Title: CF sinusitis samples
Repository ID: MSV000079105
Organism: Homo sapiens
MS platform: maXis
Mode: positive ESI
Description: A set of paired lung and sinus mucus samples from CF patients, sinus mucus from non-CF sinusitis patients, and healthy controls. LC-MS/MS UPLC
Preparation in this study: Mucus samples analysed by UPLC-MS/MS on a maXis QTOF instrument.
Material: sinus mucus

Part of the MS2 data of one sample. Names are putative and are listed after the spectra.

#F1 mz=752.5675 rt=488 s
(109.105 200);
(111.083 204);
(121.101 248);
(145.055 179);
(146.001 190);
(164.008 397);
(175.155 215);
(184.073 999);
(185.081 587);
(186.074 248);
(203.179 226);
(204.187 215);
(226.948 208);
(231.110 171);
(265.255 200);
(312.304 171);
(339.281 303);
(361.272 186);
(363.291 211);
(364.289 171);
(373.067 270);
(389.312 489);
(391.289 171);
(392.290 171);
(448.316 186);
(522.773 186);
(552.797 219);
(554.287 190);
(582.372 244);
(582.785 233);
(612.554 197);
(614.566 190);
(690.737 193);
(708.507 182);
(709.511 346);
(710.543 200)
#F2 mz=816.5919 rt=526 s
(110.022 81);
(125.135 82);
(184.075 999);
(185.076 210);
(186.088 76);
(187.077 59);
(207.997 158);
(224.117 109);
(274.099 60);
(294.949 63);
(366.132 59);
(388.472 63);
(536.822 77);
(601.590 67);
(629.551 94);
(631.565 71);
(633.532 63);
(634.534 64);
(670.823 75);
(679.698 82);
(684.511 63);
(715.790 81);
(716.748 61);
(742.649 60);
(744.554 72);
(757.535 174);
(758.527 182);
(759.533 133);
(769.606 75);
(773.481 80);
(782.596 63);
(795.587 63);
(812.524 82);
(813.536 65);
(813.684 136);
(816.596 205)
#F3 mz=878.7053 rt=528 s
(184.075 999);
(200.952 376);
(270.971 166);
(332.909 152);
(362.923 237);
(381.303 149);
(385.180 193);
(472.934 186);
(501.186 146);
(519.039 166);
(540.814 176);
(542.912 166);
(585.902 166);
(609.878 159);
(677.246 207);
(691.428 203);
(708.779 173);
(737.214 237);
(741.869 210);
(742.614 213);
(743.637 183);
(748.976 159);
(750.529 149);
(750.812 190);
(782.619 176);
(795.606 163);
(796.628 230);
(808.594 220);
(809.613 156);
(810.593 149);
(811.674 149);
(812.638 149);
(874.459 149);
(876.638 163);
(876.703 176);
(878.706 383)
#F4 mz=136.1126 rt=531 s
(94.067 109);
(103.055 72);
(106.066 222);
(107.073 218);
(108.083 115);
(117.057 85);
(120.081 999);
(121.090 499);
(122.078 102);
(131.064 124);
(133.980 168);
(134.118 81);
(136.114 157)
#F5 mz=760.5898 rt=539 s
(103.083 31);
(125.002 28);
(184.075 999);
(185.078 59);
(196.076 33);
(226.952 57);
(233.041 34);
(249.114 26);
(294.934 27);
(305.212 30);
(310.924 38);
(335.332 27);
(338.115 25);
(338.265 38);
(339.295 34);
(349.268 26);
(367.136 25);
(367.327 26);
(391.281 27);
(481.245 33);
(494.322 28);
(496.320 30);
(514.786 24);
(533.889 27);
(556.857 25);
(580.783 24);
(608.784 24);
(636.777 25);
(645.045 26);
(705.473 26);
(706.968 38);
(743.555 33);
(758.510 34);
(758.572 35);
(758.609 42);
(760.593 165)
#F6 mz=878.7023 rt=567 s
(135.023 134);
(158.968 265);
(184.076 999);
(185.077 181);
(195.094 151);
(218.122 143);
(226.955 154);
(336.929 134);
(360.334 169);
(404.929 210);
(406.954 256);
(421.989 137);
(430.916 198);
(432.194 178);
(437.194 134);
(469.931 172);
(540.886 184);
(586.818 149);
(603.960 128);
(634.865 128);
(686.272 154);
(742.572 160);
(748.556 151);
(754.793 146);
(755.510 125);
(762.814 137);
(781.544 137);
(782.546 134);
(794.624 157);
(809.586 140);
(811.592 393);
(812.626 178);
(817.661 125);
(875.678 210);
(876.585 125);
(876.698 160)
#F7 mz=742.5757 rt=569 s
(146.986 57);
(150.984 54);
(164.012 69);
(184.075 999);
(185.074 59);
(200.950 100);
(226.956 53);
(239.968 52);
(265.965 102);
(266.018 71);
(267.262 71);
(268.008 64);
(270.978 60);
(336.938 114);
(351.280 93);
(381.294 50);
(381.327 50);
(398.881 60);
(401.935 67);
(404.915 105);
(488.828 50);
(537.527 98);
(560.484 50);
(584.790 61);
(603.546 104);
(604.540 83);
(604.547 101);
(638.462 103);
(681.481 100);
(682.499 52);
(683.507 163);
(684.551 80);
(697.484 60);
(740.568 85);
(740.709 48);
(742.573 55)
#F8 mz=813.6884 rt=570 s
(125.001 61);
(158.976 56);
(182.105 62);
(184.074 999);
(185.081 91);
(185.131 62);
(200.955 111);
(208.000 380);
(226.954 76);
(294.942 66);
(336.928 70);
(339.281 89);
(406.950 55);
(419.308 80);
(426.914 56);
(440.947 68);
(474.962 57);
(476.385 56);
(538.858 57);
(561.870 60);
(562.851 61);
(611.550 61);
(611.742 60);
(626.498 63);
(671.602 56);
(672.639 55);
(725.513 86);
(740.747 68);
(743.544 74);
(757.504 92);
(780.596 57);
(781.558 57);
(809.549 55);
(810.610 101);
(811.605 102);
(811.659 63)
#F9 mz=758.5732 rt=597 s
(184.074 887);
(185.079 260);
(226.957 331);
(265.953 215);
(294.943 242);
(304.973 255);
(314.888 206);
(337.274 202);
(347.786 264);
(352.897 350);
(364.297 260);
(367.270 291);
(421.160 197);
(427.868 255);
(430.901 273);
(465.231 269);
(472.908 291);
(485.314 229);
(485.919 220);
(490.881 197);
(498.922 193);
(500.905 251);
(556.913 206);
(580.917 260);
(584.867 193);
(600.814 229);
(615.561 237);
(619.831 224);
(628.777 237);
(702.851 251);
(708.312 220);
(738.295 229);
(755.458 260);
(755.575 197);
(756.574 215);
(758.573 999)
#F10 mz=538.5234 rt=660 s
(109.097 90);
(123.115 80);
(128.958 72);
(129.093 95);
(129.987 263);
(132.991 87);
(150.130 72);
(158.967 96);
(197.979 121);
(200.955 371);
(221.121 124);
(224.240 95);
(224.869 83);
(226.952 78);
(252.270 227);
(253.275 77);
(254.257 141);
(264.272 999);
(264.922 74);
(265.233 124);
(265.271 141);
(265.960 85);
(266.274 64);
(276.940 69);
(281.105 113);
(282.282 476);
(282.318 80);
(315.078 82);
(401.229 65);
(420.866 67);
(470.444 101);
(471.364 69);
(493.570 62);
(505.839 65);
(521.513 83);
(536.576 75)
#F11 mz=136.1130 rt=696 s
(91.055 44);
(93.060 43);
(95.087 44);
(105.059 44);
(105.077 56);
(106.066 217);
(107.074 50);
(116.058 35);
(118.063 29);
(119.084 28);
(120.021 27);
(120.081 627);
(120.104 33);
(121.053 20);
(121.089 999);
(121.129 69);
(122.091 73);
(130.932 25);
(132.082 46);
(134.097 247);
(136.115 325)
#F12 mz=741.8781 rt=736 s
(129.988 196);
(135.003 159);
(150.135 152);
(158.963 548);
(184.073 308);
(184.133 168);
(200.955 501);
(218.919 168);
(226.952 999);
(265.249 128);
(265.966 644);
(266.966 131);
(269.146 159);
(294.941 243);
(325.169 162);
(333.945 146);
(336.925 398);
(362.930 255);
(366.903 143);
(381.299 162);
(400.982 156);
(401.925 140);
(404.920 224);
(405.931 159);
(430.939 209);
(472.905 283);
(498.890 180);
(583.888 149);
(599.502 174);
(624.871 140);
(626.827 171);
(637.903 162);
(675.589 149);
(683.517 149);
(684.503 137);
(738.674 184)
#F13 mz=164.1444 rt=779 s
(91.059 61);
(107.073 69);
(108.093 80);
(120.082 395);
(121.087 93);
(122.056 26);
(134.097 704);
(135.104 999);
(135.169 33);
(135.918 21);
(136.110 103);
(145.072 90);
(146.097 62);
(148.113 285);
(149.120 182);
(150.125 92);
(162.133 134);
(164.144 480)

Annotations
F1 (752.5675): Level 4: C43H79NO7P+.
Assigned peaks: 121.101 C9H13+; 146.001 C4H5NO3P+; 185.081 C9H13O4+; 265.255 C18H33O+; 363.291 C23H39O3+; 389.312 C28H39N+•; 391.289 C27H37NO+•; 582.372 C32H55O7P+•; 612.554 C37H75NO3P+; 709.511 C40H72NO7P+•
F2 (816.5919): Lipid: PC O-40:8 (C48H82NO7P, [M+H]+). Only the total of carbons and double bonds is known.
Assigned peaks: 184.075 C5H15NO4P+; 187.077 C12H11O2+; 629.551 C41H73O4+; 634.534 C39H73NO3P+; 744.554 C48H75NO3P+ (loss of H8O4); 758.527 C45H75O7P+•; 759.533 C45H76O7P+ (loss of C3H7N); 816.596 C48H83NO7P+ (precursor)
F3 (878.7053): ether phosphatidylcholine; PC O-44:5; C52H96NO7P; [M+H]+.
Assigned peaks: 184.075 C5H15NO4P+; 381.303 C23H41O4+; 782.619 C46H87O7P+•; 796.628 C46H87NO7P+ (loss of C6H10); 812.638 C50H87NO5P+ (loss of C2H10O2); 878.706 C52H97NO7P+ (precursor)
F4 (136.1126): Ion formula C9H14N+; adduct and structure open.
Assigned peaks: 106.066 C7H8N+ (loss of C2H6); 107.073 C7H9N+•; 120.081 C8H10N+ (loss of CH4); 136.114 C9H14N+ (precursor)
F5 (760.5898): phosphatidylcholine; PC 34:1; C42H82NO8P; [M+H]+. Sum composition; the individual chains are not resolved.
Assigned peaks: 184.075 C5H15NO4P+; 760.593 C42H83NO8P+ (precursor)
F6 (878.7023): ether phosphatidylcholine; PC O-44:5; C52H96NO7P; [M+H]+. Only the total of carbons and double bonds is known.
Assigned peaks: 184.076 C12H10NO+; 794.624 C50H85NO4P+ (loss of C2H12O3)
F7 (742.5757): No annotation.
F8 (813.6884): Fragments are those of a sphingomyelin. Mass fits SM 42:2;O2, C47H93N2O6P, as [M+H]+. Only the total of carbons and double bonds is known.
Assigned peaks: 125.001 C2H6O4P+; 184.074 C5H15NO4P+
F9 (758.5732): Fragments are those of a phosphatidylcholine. Mass fits PC 34:2, C42H80NO8P, as [M+H]+.
Assigned peaks: 184.074 C5H15NO4P+; 337.274 C21H37O3+; 758.573 C42H81NO8P+ (precursor)
F10 (538.5234): ceramide; Cer 18:1;O2/16:0; C34H67NO3; [M+H]+. Double-bond positions are not determined.
Assigned peaks: 224.240 C15H30N+; 252.270 C17H34N+; 282.282 C18H36NO+; 282.318 C19H40N+
F11 (136.1130): Ion formula C9H14N+; adduct and structure open. Likely class: Pyridines and derivatives. Estimated probability 1.00.
Assigned peaks: 91.055 C7H7+ (loss of C2H7N); 106.066 C7H8N+ (loss of C2H6); 120.081 C8H10N+ (loss of CH4); 121.089 C8H11N+•
F12 (741.8781): Unassigned.
F13 (164.1444): C11H18N+; most likely C11H17N as [M+H]+. No structure assigned.
Assigned peaks: 120.082 C8H10N+ (loss of C3H8); 134.097 C9H12N+ (loss of C2H6); 135.104 C9H13N+•; 148.113 C10H14N+ (loss of CH4); 149.120 C10H15N+•; 164.144 C11H18N+ (precursor)
